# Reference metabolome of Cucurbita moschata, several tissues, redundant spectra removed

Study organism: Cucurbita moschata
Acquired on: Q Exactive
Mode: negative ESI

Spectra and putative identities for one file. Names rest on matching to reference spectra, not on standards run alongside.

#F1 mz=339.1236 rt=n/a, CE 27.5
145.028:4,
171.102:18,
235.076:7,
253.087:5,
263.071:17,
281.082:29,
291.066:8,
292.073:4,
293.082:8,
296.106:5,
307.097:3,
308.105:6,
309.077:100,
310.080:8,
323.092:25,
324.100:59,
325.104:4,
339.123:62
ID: Ion C20H19O5-, likely [M-H]- of C20H20O5; structure open.
Fragment ions: 339.123 precursor; 323.092 C19H15O5-; 309.077 C18H13O5-; 293.082 C18H13O4-; 291.066 C18H11O4-; 281.082 C17H13O4-; 263.071 C17H11O3-

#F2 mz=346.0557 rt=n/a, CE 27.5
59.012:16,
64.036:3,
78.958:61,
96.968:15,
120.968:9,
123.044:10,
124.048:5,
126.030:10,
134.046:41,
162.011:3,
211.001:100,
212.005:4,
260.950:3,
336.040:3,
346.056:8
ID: Neutral formula C10H14N5O7P ([M-H]-); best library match 3'-AMP, SMILES Nc1ncnc2c1ncn2C1OC(CO)C(OP(=O)(O)O)C1O.
Fragment ions: 346.056 precursor; 134.046 C4H8NO4-

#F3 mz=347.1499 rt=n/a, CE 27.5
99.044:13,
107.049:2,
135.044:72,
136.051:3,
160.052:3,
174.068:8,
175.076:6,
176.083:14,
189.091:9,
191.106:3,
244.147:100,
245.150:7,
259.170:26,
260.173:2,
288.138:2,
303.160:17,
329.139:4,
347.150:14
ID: Composition C19H23O6-; not identified further.
Fragment ions: 347.150 precursor; 303.160 C18H23O4-; 259.170 C17H23O2-; 244.147 C16H20O2-•
